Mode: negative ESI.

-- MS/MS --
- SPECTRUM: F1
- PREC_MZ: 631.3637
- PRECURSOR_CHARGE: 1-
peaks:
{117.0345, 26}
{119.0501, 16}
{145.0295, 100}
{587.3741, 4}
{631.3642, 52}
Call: C39H51O7-; most likely C39H52O7 as [M-H]-. No structure assigned. (p = 0.99). Energy setting: 27.5.
Assigned peaks: 117.0345: C8H5O-; 119.0501: C8H7O-; 145.0295: C9H5O2-; 631.3642: C39H51O7- precursor
Structure candidates for C39H52O7 [M-H]-, most likely first: C=C1C(C)CCC2(C(=O)O)CCC3(C)C(=CCC4C5(C)CC(O)C(O)C(C)(COC(=O)C=Cc6ccc(O)cc6)C5CCC43C)C12: 0.08; 3-O-trans-p-coumaroyl actinidic acid, C=C1CCC2(C(=O)O)CCC3(C)C(=CCC4C5(C)CC(O)C(OC(=O)C=Cc6ccc(O)cc6)C(C)(CO)C5CCC43C)C2C1C: 0.04; not listed: 0.88

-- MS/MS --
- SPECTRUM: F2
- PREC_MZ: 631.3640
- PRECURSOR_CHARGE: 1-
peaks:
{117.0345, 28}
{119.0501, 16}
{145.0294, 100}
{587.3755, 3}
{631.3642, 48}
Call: C39H51O7-; most likely C39H52O7 as [M-H]-. No structure assigned. (p = 0.99). Energy setting: 27.5.
Assigned peaks: 117.0345: C8H5O-; 119.0501: C8H7O-; 145.0294: C9H5O2-; 631.3642: C39H51O7- precursor
Structure candidates for C39H52O7 [M-H]-, most likely first: C=C1C(C)CCC2(C(=O)O)CCC3(C)C(=CCC4C5(C)CC(O)C(O)C(C)(COC(=O)C=Cc6ccc(O)cc6)C5CCC43C)C12: 0.08; 3-O-trans-p-coumaroyl actinidic acid, C=C1CCC2(C(=O)O)CCC3(C)C(=CCC4C5(C)CC(O)C(OC(=O)C=Cc6ccc(O)cc6)C(C)(CO)C5CCC43C)C2C1C: 0.04; not listed: 0.88

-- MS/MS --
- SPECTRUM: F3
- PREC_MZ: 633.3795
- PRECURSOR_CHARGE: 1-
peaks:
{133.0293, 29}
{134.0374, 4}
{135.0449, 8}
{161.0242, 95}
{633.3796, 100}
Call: C39H53O7-; most likely C39H54O7 as [M-H]-. No structure assigned. Likely class: Prenol lipids. (p = 1.00). Energy setting: 27.5.
Assigned peaks: 133.0293: C8H5O2-; 135.0449: C8H7O2-; 161.0242: C9H5O3-; 633.3796: C39H53O7- precursor

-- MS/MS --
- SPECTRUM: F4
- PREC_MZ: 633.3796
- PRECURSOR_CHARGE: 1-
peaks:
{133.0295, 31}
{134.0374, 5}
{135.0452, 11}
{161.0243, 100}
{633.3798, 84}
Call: C39H53O7-; most likely C39H54O7 as [M-H]-. No structure assigned. Likely class: Prenol lipids. (p = 1.00). Energy setting: 27.5.
Assigned peaks: 133.0295: C8H5O2-; 135.0452: C8H7O2-; 161.0243: C9H5O3-; 633.3798: C39H53O7- precursor

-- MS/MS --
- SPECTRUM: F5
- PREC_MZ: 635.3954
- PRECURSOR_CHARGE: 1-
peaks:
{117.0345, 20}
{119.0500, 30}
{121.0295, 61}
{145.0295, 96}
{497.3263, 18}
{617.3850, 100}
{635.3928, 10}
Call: C39H55O7-; most likely C39H56O7 as [M-H]-. No structure assigned. Likely class: Prenol lipids. (p = 0.98). Energy setting: 27.5.
Assigned peaks: 117.0345: C8H5O-; 119.0500: C8H7O-; 121.0295: C7H5O2-; 145.0295: C9H5O2-; 497.3263: C31H45O5-; 617.3850: C39H53O6-; 635.3928: C39H55O7- precursor

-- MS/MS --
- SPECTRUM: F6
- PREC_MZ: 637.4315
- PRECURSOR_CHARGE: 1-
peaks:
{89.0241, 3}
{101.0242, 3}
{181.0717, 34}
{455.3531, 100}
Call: The ion is C36H61O9-. Likely class: Prenol lipids. (p = 0.92). Energy setting: 27.5.
Assigned peaks: 181.0717: C6H13O6-; 455.3531: C30H47O3-

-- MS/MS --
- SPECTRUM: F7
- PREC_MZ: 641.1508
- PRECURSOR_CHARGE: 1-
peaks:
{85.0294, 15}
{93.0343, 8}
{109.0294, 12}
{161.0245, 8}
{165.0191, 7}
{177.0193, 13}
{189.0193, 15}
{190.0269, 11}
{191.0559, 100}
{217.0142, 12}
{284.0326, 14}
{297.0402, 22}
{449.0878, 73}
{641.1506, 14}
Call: The ion is C31H29O15-. (p = 1.00). Energy setting: 27.5.
Assigned peaks: 85.0294: C4H5O2-; 93.0343: C6H5O-; 109.0294: C6H5O2-; 161.0245: C9H5O3-; 165.0191: C8H5O4-; 177.0193: C9H5O4-; 190.0269: C10H6O4-•; 191.0559: C7H11O6-; 284.0326: C15H8O6-•; 297.0402: C16H9O6-; 449.0878: C24H17O9-; 641.1506: C31H29O15- precursor

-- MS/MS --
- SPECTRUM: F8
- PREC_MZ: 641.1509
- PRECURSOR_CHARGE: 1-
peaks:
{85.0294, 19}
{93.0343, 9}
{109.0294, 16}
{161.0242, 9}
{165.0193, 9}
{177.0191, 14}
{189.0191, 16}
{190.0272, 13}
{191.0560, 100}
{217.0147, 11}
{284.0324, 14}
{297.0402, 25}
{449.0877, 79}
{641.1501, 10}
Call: The ion is C31H29O15-. (p = 1.00). Energy setting: 27.5.
Assigned peaks: 85.0294: C4H5O2-; 93.0343: C6H5O-; 109.0294: C6H5O2-; 161.0242: C9H5O3-; 165.0193: C8H5O4-; 177.0191: C9H5O4-; 190.0272: C10H6O4-•; 191.0560: C7H11O6-; 284.0324: C15H8O6-•; 297.0402: C16H9O6-; 449.0877: C24H17O9-; 641.1501: C31H29O15- precursor

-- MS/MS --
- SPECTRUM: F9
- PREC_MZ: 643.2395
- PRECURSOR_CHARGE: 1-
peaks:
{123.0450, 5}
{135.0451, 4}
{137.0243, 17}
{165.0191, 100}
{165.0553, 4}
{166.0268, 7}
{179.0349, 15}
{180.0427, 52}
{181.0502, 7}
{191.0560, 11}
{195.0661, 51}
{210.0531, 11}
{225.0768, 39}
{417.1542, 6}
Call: C33H39O13-; most likely C33H40O13 as [M-H]-. No structure assigned. Likely class: Furanoid lignans. (p = 0.98). Energy setting: 27.5.
Assigned peaks: 123.0450: C7H7O2-; 135.0451: C8H7O2-; 137.0243: C7H5O3-; 165.0191: C8H5O4-; 165.0553: C9H9O3-; 179.0349: C9H7O4-; 180.0427: C9H8O4-•; 181.0502: C9H9O4-; 191.0560: C7H11O6-; 195.0661: C10H11O4-; 210.0531: C10H10O5-•; 225.0768: C11H13O5-; 417.1542: C22H25O8-
Structure candidates for C33H40O13 [M-H]-, most likely first: COc1cc(C(O)C(CO)Oc2c(OC)cc(C3OCC4C(c5cc(OC)c(O)c(OC)c5)OCC34)cc2OC)cc(OC)c1O: 0.28; COc1cc(C2OCC3C(c4cc(OC)c(OC(CO)C(O)c5ccc(OC)c(O)c5OC)c(OC)c4)OCC23)cc(OC)c1O: 0.12; not listed: 0.60

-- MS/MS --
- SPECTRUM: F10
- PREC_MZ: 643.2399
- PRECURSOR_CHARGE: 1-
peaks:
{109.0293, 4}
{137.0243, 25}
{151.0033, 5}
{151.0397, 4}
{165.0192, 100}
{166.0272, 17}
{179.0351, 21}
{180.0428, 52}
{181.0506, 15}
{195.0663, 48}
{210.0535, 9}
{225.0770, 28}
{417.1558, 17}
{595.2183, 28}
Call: C33H39O13-; most likely C33H40O13 as [M-H]-. No structure assigned. Likely class: Furanoid lignans. (p = 0.99). Energy setting: 27.5.
Assigned peaks: 137.0243: C7H5O3-; 165.0192: C8H5O4-; 166.0272: C8H6O4-•; 179.0351: C9H7O4-; 180.0428: C9H8O4-•; 181.0506: C9H9O4-; 195.0663: C10H11O4-; 225.0770: C11H13O5-; 417.1558: C22H25O8-; 595.2183: C32H35O11-
Structure candidates for C33H40O13 [M-H]-, most likely first: COc1cc(C(O)C(CO)Oc2c(OC)cc(C3OCC4C(c5cc(OC)c(O)c(OC)c5)OCC34)cc2OC)cc(OC)c1O: 0.28; COc1cc(C2OCC3C(c4cc(OC)c(OC(CO)C(O)c5ccc(OC)c(O)c5OC)c(OC)c4)OCC23)cc(OC)c1O: 0.12; not listed: 0.60

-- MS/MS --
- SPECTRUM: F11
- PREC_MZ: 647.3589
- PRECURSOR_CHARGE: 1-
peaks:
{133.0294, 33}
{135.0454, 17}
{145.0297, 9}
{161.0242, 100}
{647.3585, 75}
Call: C39H51O8-; most likely C39H52O8 as [M-H]-. No structure assigned. (p = 0.97). Energy setting: 27.5.
Assigned peaks: 133.0294: C8H5O2-; 135.0454: C8H7O2-; 145.0297: C9H5O2-; 161.0242: C9H5O3-; 647.3585: C39H51O8- precursor

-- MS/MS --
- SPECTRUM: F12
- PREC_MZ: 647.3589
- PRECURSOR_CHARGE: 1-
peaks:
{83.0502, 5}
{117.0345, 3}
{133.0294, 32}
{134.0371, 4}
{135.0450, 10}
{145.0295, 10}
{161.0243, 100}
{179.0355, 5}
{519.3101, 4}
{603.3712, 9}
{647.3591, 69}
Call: C39H51O8-; most likely C39H52O8 as [M-H]-. No structure assigned. (p = 0.98). Energy setting: 27.5.
Assigned peaks: 83.0502: C5H7O-; 133.0294: C8H5O2-; 135.0450: C8H7O2-; 145.0295: C9H5O2-; 161.0243: C9H5O3-; 179.0355: C9H7O4-; 519.3101: C33H43O5-; 647.3591: C39H51O8- precursor

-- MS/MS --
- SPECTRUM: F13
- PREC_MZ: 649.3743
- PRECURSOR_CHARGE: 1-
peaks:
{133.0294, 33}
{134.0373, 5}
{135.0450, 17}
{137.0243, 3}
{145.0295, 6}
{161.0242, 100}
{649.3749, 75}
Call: C39H53O8-; most likely C39H54O8 as [M-H]-. No structure assigned. (p = 0.99). Energy setting: 27.5.
Assigned peaks: 133.0294: C8H5O2-; 135.0450: C8H7O2-; 145.0295: C9H5O2-; 161.0242: C9H5O3-; 649.3749: C39H53O8- precursor
Structure candidates for C39H54O8 [M-H]-, most likely first: 3-trans-Caffeoyltormentic acid, CC1CCC2(C(=O)O)CCC3(C)C(=CCC4C5(C)CC(O)C(OC(=O)C=Cc6ccc(O)c(O)c6)C(C)(C)C5CCC43C)C2C1(C)O: 0.11; CC1CCC2(C(=O)O)CCC3(C)C(=CCC4C5(C)CCC(O)C(C)(COC(=O)C=Cc6ccc(O)c(O)c6)C5CCC43C)C2C1(C)O (in silico): 0.06; not listed: 0.83

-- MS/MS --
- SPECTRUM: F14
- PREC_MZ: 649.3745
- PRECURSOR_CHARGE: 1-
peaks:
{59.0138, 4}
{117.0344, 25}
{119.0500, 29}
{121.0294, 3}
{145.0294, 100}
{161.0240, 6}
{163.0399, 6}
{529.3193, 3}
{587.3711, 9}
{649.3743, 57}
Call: C39H53O8-; most likely C39H54O8 as [M-H]-. No structure assigned. (p = 0.97). Energy setting: 27.5.
Assigned peaks: 117.0344: C8H5O-; 119.0500: C8H7O-; 145.0294: C9H5O2-; 161.0240: C9H5O3-; 163.0399: C9H7O3-; 649.3743: C39H53O8- precursor

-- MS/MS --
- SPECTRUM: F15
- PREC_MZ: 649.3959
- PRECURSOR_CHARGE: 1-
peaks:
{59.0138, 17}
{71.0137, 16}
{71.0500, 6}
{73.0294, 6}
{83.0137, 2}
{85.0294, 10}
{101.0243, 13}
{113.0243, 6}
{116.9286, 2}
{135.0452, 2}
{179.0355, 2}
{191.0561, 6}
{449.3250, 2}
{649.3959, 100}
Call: C36H57O10-; most likely C36H58O10 as [M-H]-. No structure assigned. (p = 0.95). Energy setting: 27.5.
Assigned peaks: 59.0138: C2H3O2-; 71.0137: C3H3O2-; 71.0500: C4H7O-; 73.0294: C3H5O2-; 83.0137: C4H3O2-; 85.0294: C4H5O2-; 101.0243: C4H5O3-; 113.0243: C5H5O3-; 135.0452: C8H7O2-; 179.0355: C9H7O4-; 191.0561: C7H11O6-; 649.3959: C36H57O10- precursor

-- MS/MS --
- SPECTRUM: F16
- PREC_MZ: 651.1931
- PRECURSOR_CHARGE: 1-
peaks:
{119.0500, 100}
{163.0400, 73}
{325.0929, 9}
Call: The ion is C30H35O16-. (p = 1.00). Energy setting: 27.5.
Assigned peaks: 119.0500: C8H7O-; 163.0400: C9H7O3-; 325.0929: C15H17O8-
Structure candidates for C15H18O8 [2M-H]-, most likely first: O=C(O)C=Cc1ccccc1OC1OC(CO)C(O)C(O)C1O: 0.30; O=C(O)C=Cc1ccc(OC2OC(CO)C(O)C(O)C2O)cc1: 0.12; not listed: 0.58

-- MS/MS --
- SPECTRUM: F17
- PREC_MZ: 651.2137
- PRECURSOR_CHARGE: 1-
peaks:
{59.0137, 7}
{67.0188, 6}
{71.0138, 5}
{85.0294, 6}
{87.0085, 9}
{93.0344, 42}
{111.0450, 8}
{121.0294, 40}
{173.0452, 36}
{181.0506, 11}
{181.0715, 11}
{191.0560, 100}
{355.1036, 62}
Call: Level 4: C27H39O18-. Energy setting: 27.5.
Assigned peaks: 59.0137: C2H3O2-; 67.0188: C4H3O-; 71.0138: C3H3O2-; 85.0294: C4H5O2-; 87.0085: C3H3O3-; 93.0344: C6H5O-; 111.0450: C6H7O2-; 121.0294: C7H5O2-; 173.0452: C7H9O5-; 181.0506: C9H9O4-; 181.0715: C6H13O6-; 191.0560: C7H11O6-; 355.1036: C16H19O9-

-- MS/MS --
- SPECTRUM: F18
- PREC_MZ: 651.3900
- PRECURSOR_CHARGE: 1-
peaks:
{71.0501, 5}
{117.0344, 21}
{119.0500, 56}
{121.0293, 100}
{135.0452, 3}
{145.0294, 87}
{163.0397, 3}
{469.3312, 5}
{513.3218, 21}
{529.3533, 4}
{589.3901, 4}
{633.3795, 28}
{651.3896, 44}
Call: C39H55O8-; most likely C39H56O8 as [M-H]-. No structure assigned. (p = 0.94). Energy setting: 27.5.
Assigned peaks: 71.0501: C4H7O-; 117.0344: C8H5O-; 119.0500: C8H7O-; 121.0293: C7H5O2-; 145.0294: C9H5O2-; 469.3312: C30H45O4-; 513.3218: C31H45O6-; 589.3901: C38H53O5-; 633.3795: C39H53O7-; 651.3896: C39H55O8- precursor

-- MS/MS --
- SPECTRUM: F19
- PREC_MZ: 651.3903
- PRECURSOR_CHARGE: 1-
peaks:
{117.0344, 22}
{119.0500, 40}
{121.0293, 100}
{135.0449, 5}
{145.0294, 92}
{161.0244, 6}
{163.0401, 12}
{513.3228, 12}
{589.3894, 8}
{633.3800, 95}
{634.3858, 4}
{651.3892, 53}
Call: C39H55O8-; most likely C39H56O8 as [M-H]-. No structure assigned. (p = 0.94). Energy setting: 27.5.
Assigned peaks: 117.0344: C8H5O-; 119.0500: C8H7O-; 121.0293: C7H5O2-; 135.0449: C8H7O2-; 145.0294: C9H5O2-; 161.0244: C9H5O3-; 163.0401: C9H7O3-; 513.3228: C31H45O6-; 589.3894: C38H53O5-; 633.3800: C39H53O7-; 651.3892: C39H55O8- precursor

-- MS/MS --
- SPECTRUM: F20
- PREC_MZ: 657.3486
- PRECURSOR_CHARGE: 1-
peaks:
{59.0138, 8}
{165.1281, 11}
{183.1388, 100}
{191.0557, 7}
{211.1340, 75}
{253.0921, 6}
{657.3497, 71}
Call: C33H53O13-; most likely C33H54O13 as [M-H]-. No structure assigned. (p = 0.94). Energy setting: 27.5.
Assigned peaks: 59.0138: C2H3O2-; 165.1281: C11H17O-; 183.1388: C11H19O2-; 191.0557: C7H11O6-; 211.1340: C12H19O3-; 253.0921: C9H17O8-; 657.3497: C33H53O13- precursor

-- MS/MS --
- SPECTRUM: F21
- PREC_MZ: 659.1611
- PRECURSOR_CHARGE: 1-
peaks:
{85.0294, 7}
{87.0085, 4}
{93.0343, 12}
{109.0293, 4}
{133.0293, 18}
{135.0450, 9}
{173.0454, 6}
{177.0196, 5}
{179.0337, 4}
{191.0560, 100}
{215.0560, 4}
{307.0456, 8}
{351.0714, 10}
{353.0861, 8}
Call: C31H31O16-; most likely C31H32O16 as [M-H]-. No structure assigned. Likely class: Organooxygen compounds. (p = 0.99). Energy setting: 27.5.
Assigned peaks: 85.0294: C4H5O2-; 93.0343: C6H5O-; 109.0293: C6H5O2-; 133.0293: C8H5O2-; 135.0450: C8H7O2-; 173.0454: C7H9O5-; 177.0196: C9H5O4-; 191.0560: C7H11O6-; 215.0560: C9H11O6-; 307.0456: C14H11O8-; 351.0714: C16H15O9-

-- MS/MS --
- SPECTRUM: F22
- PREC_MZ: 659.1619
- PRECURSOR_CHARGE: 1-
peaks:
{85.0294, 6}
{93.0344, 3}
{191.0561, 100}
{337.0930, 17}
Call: C31H31O16-; most likely C31H32O16 as [M-H]-. No structure assigned. Likely class: Organooxygen compounds. (p = 0.94). Energy setting: 27.5.
Assigned peaks: 85.0294: C4H5O2-; 191.0561: C7H11O6-; 337.0930: C16H17O8-

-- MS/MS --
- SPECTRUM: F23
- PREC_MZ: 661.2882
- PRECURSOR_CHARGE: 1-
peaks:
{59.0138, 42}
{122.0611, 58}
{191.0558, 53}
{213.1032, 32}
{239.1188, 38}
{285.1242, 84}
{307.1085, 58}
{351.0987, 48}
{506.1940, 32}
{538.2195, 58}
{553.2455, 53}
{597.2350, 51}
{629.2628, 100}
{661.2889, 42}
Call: C35H41N4O9-; most likely C35H42N4O9 as [M-H]-. No structure assigned. (p = 0.91). Energy setting: 27.5.
Assigned peaks: 59.0138: C2H3O2-; 122.0611: C7H8NO-; 191.0558: C7H11O6-; 213.1032: C13H13N2O-; 239.1188: C15H15N2O-; 285.1242: C16H17N2O3-; 307.1085: C18H15N2O3-; 351.0987: C19H15N2O5-; 538.2195: C28H32N3O8-; 597.2350: C33H33N4O7-; 629.2628: C34H37N4O8-; 661.2889: C35H41N4O9- precursor

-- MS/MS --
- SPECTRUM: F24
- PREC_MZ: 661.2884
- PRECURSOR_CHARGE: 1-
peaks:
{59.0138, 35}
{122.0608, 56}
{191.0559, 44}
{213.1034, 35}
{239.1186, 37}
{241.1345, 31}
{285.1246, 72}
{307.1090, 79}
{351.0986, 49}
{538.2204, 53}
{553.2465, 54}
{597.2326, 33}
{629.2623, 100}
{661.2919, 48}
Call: C35H41N4O9-; most likely C35H42N4O9 as [M-H]-. No structure assigned. (p = 0.92). Energy setting: 27.5.
Assigned peaks: 59.0138: C2H3O2-; 122.0608: C7H8NO-; 191.0559: C7H11O6-; 213.1034: C13H13N2O-; 239.1186: C15H15N2O-; 241.1345: C15H17N2O-; 285.1246: C16H17N2O3-; 307.1090: C18H15N2O3-; 351.0986: C19H15N2O5-; 629.2623: C34H37N4O8-; 661.2919: C35H41N4O9- precursor

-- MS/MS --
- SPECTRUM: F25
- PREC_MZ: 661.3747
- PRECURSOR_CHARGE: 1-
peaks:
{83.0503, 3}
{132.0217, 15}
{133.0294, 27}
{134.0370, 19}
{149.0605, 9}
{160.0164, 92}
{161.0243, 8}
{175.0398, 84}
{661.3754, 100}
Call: C40H53O8-; most likely C40H54O8 as [M-H]-. No structure assigned. (p = 0.98). Energy setting: 27.5.
Assigned peaks: 133.0294: C8H5O2-; 134.0370: C8H6O2-•; 149.0605: C9H9O2-; 161.0243: C9H5O3-; 175.0398: C10H7O3-; 661.3754: C40H53O8- precursor

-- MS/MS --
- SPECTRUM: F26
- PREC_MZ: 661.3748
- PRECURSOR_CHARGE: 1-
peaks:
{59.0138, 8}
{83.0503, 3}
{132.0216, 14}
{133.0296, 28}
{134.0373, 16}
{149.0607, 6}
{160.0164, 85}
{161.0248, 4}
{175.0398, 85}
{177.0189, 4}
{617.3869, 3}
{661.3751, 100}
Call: C40H53O8-; most likely C40H54O8 as [M-H]-. No structure assigned. (p = 0.97). Energy setting: 27.5.
Assigned peaks: 59.0138: C2H3O2-; 133.0296: C8H5O2-; 134.0373: C8H6O2-•; 149.0607: C9H9O2-; 161.0248: C9H5O3-; 175.0398: C10H7O3-; 177.0189: C9H5O4-; 661.3751: C40H53O8- precursor

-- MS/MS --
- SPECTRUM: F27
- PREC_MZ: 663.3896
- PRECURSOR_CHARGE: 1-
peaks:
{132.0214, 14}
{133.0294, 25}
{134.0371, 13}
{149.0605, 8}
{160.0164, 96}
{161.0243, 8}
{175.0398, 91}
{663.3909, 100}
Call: C40H55O8-; most likely C40H56O8 as [M-H]-. No structure assigned. (p = 0.99). Energy setting: 27.5.
Assigned peaks: 133.0294: C8H5O2-; 134.0371: C8H6O2-•; 149.0605: C9H9O2-; 161.0243: C9H5O3-; 175.0398: C10H7O3-; 663.3909: C40H55O8- precursor
Structure candidates for C40H56O8 [M-H]-, most likely first: 3-O-trans-Feruloyleuscaphic acid, COc1cc(C=CC(=O)OC2C(O)CC3(C)C(CCC4(C)C3CC=C3C5C(C(=O)O)(CCC(C)C5(C)O)CCC34C)C2(C)C)ccc1O: 0.08; COc1cc(C=CC(=O)OCC2(C)C(O)CCC3(C)C2CCC2(C)C3CC=C3C4C(C(=O)O)(CCC(C)C4(C)O)CCC32C)ccc1O: 0.04; not listed: 0.88

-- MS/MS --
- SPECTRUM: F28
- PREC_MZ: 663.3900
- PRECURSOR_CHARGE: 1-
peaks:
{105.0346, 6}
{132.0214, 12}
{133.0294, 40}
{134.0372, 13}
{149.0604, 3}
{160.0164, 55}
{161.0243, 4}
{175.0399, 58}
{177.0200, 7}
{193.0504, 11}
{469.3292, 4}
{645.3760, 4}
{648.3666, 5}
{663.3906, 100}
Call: C40H55O8-; most likely C40H56O8 as [M-H]-. No structure assigned. (p = 0.98). Energy setting: 27.5.
Assigned peaks: 105.0346: C7H5O-; 133.0294: C8H5O2-; 134.0372: C8H6O2-•; 149.0604: C9H9O2-; 161.0243: C9H5O3-; 175.0399: C10H7O3-; 177.0200: C9H5O4-; 193.0504: C10H9O4-; 663.3906: C40H55O8- precursor
Structure candidates for C40H56O8 [M-H]-, most likely first: 3-O-trans-Feruloyleuscaphic acid, COc1cc(C=CC(=O)OC2C(O)CC3(C)C(CCC4(C)C3CC=C3C5C(C(=O)O)(CCC(C)C5(C)O)CCC34C)C2(C)C)ccc1O: 0.08; COc1cc(C=CC(=O)OCC2(C)C(O)CCC3(C)C2CCC2(C)C3CC=C3C4C(C(=O)O)(CCC(C)C4(C)O)CCC32C)ccc1O: 0.04; not listed: 0.88

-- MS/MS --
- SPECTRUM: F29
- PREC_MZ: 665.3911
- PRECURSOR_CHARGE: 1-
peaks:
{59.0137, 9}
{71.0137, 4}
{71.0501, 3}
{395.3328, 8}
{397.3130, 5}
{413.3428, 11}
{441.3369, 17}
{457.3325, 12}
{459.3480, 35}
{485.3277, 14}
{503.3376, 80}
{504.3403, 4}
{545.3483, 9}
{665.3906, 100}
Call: Level 3: related to the [M-H]- ion of Glucopyranose, 1-O-[(2alpha,3beta,5xi,9xi,18xi)-2,3,19,24-tetrahydroxy-24,28-dioxoolean-12-en-28-yl]-, CC1(C)CCC2(C(=O)OC3OC(CO)C(O)C(O)C3O)CCC3(C)C(=CCC4C5(C)CC(O)C(O)C(C)(C(=O)O)C5CCC43C)C2C1O, with +H2 -O (-13.9793 Da). So [M-H]- of C36H58O11. The scaffold is a hypothesis. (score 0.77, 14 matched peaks). Energy setting: 27.5.
Assigned peaks: 59.0137: C2H3O2-; 71.0137: C3H3O2-; 395.3328: C28H43O-; 441.3369: C29H45O3-; 457.3325: C29H45O4-; 459.3480: C29H47O4-; 485.3277: C30H45O5-; 503.3376: C30H47O6-; 545.3483: C32H49O7-; 665.3906: C36H57O11- precursor

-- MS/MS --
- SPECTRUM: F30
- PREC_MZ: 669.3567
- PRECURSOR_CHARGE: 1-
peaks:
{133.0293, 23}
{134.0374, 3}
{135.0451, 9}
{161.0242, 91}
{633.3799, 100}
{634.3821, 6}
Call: C39H54ClO7-; most likely C39H54O7 as [M+Cl]-. No structure assigned. Likely class: Prenol lipids. (p = 0.99). Energy setting: 27.5.
Assigned peaks: 133.0293: C8H5O2-; 135.0451: C8H7O2-; 161.0242: C9H5O3-; 633.3799: C39H53O7-
Structure candidates for C39H54O7 [M+Cl]-, most likely first: Myriceric acid B, CC1(C)CCC2(C(=O)O)CCC3(COC(=O)C=Cc4ccc(O)c(O)c4)C(=CCC4C5(C)CCC(O)C(C)(C)C5CCC43C)C2C1: 0.08; 2-O-caffeoyl maslinic acid, CC1(C)CCC2(C(=O)O)CCC3(C)C(=CCC4C5(C)CC(OC(=O)C=Cc6ccc(O)c(O)c6)C(O)C(C)(C)C5CCC43C)C2C1: 0.04; not listed: 0.88

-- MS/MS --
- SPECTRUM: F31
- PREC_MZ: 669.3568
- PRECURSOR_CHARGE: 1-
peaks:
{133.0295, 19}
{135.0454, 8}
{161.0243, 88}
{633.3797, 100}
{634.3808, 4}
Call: C39H54ClO7-; most likely C39H54O7 as [M+Cl]-. No structure assigned. Likely class: Prenol lipids. (p = 0.99). Energy setting: 27.5.
Assigned peaks: 133.0295: C8H5O2-; 135.0454: C8H7O2-; 161.0243: C9H5O3-; 633.3797: C39H53O7-
Structure candidates for C39H54O7 [M+Cl]-, most likely first: Myriceric acid B, CC1(C)CCC2(C(=O)O)CCC3(COC(=O)C=Cc4ccc(O)c(O)c4)C(=CCC4C5(C)CCC(O)C(C)(C)C5CCC43C)C2C1: 0.08; 2-O-caffeoyl maslinic acid, CC1(C)CCC2(C(=O)O)CCC3(C)C(=CCC4C5(C)CC(OC(=O)C=Cc6ccc(O)c(O)c6)C(O)C(C)(C)C5CCC43C)C2C1: 0.04; not listed: 0.88

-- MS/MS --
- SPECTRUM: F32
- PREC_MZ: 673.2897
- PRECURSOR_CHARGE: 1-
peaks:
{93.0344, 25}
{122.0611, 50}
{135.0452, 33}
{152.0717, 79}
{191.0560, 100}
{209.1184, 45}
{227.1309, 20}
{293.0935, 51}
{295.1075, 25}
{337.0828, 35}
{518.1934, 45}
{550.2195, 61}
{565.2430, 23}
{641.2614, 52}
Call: C36H41N4O9-; most likely C36H42N4O9 as [M-H]-. No structure assigned. Likely class: Tetrapyrroles and derivatives. (p = 0.93). Energy setting: 27.5.
Assigned peaks: 93.0344: C6H5O-; 122.0611: C7H8NO-; 135.0452: C8H7O2-; 152.0717: C8H10NO2-; 191.0560: C7H11O6-; 209.1184: C12H17O3-; 227.1309: C13H15N4-; 293.0935: C17H13N2O3-; 295.1075: C17H15N2O3-; 337.0828: C18H13N2O5-; 518.1934: C28H28N3O7-; 550.2195: C29H32N3O8-; 641.2614: C35H37N4O8-

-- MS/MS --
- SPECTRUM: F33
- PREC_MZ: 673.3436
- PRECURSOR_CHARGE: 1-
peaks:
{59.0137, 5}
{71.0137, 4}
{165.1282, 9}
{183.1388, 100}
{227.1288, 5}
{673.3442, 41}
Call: C33H53O14-; most likely C33H54O14 as [M-H]-. No structure assigned. (p = 0.97). Energy setting: 27.5.
Assigned peaks: 59.0137: C2H3O2-; 165.1282: C11H17O-; 183.1388: C11H19O2-; 227.1288: C12H19O4-; 673.3442: C33H53O14- precursor

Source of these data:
Species named by the depositors: Nerium oleander
Mass spectrometer: Q Exactive
Dataset: Reference metabolome of Nerium oleander, several tissues, redundant spectra removed
